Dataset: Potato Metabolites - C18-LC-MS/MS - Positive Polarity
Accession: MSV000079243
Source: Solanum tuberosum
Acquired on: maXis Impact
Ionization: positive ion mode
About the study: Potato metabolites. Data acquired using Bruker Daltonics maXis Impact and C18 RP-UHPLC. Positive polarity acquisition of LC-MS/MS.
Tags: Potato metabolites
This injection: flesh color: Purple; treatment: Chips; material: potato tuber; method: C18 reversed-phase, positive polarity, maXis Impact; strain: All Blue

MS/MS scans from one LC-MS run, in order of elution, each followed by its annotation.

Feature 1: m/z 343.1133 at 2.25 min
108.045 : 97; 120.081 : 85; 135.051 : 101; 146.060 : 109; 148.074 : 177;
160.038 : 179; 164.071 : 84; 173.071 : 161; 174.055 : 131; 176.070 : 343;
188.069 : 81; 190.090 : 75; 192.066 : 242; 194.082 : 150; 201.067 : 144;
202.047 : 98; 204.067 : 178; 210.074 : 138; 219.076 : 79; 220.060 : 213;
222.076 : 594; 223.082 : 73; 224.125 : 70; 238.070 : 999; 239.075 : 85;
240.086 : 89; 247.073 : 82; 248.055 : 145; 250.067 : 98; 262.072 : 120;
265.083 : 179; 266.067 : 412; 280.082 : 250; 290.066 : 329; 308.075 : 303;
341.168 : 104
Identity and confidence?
Ion formula C14H19N2O8+; adduct and structure open.

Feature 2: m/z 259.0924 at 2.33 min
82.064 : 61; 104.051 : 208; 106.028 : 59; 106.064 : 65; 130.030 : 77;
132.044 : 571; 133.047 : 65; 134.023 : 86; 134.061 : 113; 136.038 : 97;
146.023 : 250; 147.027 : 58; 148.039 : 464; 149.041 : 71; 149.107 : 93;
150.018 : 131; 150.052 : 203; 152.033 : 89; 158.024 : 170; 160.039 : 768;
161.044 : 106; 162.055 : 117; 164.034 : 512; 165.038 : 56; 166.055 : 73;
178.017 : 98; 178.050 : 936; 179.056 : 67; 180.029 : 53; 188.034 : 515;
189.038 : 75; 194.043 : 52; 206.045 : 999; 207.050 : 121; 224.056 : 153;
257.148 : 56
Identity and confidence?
Ion formula C10H15N2O6+; adduct and structure open.

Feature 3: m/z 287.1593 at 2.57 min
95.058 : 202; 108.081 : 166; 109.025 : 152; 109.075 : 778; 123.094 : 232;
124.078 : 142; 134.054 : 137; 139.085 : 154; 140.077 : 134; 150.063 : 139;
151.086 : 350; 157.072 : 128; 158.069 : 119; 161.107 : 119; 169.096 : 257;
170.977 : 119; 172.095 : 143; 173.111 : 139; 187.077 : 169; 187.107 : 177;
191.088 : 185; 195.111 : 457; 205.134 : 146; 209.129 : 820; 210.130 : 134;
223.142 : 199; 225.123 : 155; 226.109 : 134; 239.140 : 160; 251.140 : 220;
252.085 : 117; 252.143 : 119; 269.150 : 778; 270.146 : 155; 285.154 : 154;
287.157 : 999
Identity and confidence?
Peaks explained: 269.150 C13H21N2O4+, 251.140 C13H19N2O3+, 209.129 C11H17N2O2+, 169.096 C8H13N2O2+, 151.086 C8H11N2O+, 109.075 C6H9N2+. Formula only (level 4): C13H22N2O5, [M+H]+.

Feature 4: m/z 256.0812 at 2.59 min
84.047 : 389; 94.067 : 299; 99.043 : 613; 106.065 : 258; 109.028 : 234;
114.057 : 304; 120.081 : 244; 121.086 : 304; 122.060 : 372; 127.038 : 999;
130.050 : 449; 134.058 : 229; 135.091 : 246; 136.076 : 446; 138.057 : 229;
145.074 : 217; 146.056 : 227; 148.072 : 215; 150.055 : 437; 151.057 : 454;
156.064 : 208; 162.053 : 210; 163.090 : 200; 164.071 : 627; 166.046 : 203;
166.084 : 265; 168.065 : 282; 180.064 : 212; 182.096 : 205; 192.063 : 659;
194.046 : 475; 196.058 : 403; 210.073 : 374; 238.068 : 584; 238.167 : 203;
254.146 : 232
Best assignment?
Ion formula C11H14NO6+; adduct and structure open.

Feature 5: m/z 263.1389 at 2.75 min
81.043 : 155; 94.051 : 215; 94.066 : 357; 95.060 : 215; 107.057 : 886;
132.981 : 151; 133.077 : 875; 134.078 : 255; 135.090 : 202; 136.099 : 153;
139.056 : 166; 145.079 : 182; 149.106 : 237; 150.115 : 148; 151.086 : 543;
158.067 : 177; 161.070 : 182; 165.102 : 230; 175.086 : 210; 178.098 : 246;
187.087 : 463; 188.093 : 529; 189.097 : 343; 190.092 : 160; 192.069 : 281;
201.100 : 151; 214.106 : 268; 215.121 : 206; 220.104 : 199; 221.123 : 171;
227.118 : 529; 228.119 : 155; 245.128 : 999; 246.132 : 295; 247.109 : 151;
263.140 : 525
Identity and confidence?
Tentative composition C14H19N2O3+.

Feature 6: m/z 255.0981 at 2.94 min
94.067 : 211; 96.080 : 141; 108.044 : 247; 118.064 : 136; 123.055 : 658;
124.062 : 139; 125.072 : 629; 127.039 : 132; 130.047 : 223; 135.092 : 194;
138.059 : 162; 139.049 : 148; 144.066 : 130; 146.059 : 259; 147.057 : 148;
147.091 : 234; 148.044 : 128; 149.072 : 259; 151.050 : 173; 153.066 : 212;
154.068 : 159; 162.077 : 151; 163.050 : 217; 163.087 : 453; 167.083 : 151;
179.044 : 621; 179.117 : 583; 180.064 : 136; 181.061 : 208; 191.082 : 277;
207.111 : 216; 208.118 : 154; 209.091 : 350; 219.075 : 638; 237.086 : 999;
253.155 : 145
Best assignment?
Assigned ions: 237.086 C11H13N2O4+, 123.055 C6H7N2O+. Tentative composition C11H15N2O5+.

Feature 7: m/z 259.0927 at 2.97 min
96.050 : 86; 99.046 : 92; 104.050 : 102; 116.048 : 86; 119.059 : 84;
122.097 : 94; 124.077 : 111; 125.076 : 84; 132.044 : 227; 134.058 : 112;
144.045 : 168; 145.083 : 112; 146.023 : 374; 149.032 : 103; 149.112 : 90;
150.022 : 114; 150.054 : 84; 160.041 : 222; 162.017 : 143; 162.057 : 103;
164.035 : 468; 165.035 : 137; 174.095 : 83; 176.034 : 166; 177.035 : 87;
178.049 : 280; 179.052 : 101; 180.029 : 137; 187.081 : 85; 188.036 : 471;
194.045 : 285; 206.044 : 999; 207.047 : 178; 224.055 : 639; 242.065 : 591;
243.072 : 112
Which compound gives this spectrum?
C10H15N2O6+; most likely C10H11NO6 as [M+NH4]+. No structure assigned.

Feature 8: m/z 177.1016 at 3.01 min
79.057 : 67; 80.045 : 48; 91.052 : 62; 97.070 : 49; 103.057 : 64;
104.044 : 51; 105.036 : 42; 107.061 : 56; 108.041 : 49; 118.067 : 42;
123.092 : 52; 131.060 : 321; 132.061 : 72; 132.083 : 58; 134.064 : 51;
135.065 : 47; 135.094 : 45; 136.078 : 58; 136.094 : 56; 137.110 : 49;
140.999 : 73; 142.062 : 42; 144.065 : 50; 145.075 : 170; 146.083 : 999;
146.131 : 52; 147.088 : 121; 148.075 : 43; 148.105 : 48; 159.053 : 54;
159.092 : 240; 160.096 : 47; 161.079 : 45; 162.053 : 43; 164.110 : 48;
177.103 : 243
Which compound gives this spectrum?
C10H13N2O+; most likely C10H12N2O as [M+H]+. No structure assigned.

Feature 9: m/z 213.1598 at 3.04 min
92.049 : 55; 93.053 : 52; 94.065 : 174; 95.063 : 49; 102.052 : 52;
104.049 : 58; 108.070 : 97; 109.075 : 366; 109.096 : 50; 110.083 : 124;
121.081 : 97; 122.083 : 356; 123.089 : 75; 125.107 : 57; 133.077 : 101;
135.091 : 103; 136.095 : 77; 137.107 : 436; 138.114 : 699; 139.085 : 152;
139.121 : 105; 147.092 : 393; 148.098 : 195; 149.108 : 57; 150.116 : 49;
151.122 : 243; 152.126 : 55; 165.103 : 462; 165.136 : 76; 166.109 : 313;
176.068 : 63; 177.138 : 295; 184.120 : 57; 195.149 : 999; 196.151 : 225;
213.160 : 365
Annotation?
Ion formula C11H21N2O2+; adduct and structure open. Class: Azoles.

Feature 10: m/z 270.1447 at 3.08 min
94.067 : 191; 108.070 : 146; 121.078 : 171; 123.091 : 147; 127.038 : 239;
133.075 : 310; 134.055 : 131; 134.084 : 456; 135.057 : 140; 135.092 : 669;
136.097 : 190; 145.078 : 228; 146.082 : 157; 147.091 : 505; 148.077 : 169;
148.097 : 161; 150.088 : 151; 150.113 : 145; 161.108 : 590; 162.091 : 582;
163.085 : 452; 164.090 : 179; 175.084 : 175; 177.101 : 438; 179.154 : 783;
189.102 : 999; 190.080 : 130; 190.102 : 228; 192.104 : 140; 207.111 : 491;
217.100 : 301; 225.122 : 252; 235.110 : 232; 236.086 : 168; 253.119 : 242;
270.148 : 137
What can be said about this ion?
Tentative composition C12H20N3O4+.

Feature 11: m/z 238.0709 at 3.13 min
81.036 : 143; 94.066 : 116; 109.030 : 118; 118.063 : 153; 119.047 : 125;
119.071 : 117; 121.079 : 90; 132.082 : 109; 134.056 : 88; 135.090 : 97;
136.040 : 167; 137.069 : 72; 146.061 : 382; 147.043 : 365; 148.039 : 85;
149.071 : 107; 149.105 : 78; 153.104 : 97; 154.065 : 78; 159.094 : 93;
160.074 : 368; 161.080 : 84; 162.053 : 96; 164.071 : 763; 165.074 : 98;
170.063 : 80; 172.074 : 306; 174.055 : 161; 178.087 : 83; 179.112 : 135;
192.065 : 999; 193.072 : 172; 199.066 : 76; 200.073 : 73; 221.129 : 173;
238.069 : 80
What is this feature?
Fragment formulas: 192.065 C10H10NO3+, 164.071 C9H10NO2+. C11H12NO5+; most likely C11H11NO5 as [M+H]+. No structure assigned.

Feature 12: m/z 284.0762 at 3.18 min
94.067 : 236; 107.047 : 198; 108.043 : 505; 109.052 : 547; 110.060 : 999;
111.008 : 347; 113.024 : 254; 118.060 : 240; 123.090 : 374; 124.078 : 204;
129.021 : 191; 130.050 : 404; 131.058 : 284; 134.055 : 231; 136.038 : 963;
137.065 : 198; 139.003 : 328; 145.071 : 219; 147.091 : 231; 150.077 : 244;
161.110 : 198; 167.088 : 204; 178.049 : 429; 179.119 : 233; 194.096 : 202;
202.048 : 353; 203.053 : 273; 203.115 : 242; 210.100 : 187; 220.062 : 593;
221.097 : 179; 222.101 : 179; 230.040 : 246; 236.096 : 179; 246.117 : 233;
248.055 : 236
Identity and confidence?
Fragments: 220.062 C11H10NO4+, 178.049 C9H8NO3+, 130.050 C5H8NO3+, 113.024 C5H5O3+, 111.008 C5H3O3+, 110.060 C6H8NO+. Tentative composition C12H14NO7+.

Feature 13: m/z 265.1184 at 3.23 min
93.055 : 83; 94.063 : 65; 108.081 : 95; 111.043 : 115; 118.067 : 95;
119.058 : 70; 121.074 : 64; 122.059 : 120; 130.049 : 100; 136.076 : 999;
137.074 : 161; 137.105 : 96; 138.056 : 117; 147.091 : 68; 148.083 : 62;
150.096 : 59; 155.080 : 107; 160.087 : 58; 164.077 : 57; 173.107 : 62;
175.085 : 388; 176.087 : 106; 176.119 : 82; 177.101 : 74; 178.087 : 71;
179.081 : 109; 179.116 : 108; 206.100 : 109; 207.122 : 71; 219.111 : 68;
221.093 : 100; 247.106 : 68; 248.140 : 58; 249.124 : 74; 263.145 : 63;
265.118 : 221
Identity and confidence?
Ion formula C13H17N2O4+; adduct and structure open.

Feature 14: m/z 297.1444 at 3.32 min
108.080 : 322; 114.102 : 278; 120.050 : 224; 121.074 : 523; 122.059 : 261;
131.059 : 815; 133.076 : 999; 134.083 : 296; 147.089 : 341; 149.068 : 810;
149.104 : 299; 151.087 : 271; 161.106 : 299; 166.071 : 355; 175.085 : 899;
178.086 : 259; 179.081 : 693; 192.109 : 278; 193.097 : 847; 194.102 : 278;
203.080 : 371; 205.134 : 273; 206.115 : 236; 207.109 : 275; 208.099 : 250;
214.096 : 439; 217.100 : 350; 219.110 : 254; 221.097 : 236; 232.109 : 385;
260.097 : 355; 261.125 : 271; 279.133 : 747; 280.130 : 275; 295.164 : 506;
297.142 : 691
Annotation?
C14H21N2O5+; most likely C14H20N2O5 as [M+H]+. No structure assigned.

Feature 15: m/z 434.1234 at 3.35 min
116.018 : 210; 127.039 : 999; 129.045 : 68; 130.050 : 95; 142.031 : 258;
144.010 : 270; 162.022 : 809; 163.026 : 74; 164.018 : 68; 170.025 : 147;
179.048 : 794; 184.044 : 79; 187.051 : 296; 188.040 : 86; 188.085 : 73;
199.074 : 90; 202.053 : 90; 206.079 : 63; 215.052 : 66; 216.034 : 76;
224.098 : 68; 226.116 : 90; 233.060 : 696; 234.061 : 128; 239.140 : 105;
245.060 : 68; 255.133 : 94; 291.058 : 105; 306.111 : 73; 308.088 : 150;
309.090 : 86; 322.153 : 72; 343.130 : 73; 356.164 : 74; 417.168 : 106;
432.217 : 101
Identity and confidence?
C16H24N3O9S+; most likely C16H23N3O9S as [M+H]+. No structure assigned. Class: Carboxylic acids and derivatives.

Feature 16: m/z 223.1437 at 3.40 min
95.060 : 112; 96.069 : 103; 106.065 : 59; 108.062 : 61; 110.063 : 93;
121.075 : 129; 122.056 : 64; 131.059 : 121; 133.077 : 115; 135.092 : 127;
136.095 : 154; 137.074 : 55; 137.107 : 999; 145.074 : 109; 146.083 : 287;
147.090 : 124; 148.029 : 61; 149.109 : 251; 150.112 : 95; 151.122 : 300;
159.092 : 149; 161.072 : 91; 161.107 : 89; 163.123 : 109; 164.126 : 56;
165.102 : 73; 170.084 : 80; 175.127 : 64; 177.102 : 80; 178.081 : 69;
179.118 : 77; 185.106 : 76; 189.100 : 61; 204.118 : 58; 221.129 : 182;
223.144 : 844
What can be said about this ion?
Ion formula C12H19N2O2+; adduct and structure open.

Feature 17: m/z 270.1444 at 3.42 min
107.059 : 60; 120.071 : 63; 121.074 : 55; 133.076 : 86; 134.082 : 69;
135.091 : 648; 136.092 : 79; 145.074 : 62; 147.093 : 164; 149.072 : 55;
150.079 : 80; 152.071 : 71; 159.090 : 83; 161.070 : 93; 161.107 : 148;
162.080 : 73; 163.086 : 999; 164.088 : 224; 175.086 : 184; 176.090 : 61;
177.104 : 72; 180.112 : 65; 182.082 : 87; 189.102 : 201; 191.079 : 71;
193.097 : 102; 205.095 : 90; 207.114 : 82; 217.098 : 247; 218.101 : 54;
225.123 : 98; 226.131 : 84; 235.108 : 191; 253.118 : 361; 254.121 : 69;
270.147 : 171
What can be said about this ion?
C12H20N3O4+; most likely C12H19N3O4 as [M+H]+. No structure assigned.

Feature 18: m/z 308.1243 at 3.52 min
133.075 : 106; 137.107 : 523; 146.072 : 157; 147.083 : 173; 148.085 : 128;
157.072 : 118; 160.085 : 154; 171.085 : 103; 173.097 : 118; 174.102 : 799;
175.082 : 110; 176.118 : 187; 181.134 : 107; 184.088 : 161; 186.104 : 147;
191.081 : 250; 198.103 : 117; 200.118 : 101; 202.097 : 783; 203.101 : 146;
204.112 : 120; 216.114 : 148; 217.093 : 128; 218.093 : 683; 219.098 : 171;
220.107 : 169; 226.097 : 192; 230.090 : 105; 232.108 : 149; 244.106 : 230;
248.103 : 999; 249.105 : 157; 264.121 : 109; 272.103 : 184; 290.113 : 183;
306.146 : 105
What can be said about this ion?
C14H18N3O5+; most likely C14H17N3O5 as [M+H]+. No structure assigned.
